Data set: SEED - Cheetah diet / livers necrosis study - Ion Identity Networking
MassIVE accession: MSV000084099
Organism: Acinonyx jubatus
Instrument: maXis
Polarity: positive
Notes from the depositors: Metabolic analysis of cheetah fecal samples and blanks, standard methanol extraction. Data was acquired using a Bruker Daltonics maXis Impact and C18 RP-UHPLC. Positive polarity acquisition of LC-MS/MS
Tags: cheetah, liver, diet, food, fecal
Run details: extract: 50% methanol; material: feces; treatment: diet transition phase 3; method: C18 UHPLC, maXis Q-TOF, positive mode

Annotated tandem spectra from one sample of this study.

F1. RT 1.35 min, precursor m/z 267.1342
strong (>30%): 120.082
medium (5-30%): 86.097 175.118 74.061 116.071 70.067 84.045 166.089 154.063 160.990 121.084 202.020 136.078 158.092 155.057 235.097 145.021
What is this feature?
C13H19N2O4+; most likely C13H18N2O4 as [M+H]+. No structure assigned. (p = 0.97).
Peak assignments: 74.061: C3H8NO+ | 84.045: C4H6NO+ | 86.097: C5H12N+ | 116.071: C5H10NO2+ | 120.082: C8H10N+

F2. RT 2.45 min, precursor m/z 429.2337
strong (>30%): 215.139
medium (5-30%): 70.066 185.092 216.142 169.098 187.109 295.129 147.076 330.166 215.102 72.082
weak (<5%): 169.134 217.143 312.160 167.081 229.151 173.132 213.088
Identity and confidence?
C19H33N4O7+; most likely C19H32N4O7 as [M+H]+. No structure assigned. (p = 0.96).
Structure candidates for C19H32N4O7 [M+H]+, most likely first: CC(C)C(N)C(=O)NC(CC(=O)O)C(=O)N1CCCC1C(=O)NC(C(=O)O)C(C)C (in silico) (0.22) | something else (0.78)
Peak assignments: 72.082: C4H10N+ | 147.076: C5H11N2O3+ | 169.098: C8H13N2O2+ | 169.134: C9H17N2O+ | 185.092: C8H13N2O3+ | 187.109: C8H15N2O3+ | 215.139: C10H19N2O3+ | 295.129: C14H19N2O5+ | 330.166: C14H24N3O6+

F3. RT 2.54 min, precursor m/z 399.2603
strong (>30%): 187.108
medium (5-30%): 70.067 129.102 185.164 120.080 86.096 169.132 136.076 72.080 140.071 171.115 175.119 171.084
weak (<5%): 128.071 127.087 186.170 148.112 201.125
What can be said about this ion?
C19H35N4O5+; most likely C19H34N4O5 as [M+H]+. No structure assigned. (p = 0.94).
Structure candidates for C19H34N4O5 [M+H]+, most likely first: CC(C)CC(N)C(=O)NC(C(=O)N1CCCC1C(=O)NC(C)C(=O)O)C(C)C (in silico) (0.05) | CCC(C)C(N)C(=O)NC(C(=O)N1CCCC1C(=O)NC(C)C(=O)O)C(C)C (in silico) (0.05) | CCC(C)C(NC(=O)C(N)C(C)C)C(=O)N1CCCC1C(=O)NC(C)C(=O)O (in silico) (0.03) | something else (0.87)
Peak assignments: 72.080: C4H10N+ | 86.096: C5H12N+ | 127.087: C6H11N2O+ | 128.071: C6H10NO2+ | 129.102: C6H13N2O+ | 136.076: C8H10NO+ | 140.071: C7H10NO2+ | 148.112: C10H14N+ | 175.119: C6H15N4O2+ | 185.164: C10H21N2O+ | 187.108: C8H15N2O3+ | 201.125: C9H17N2O3+
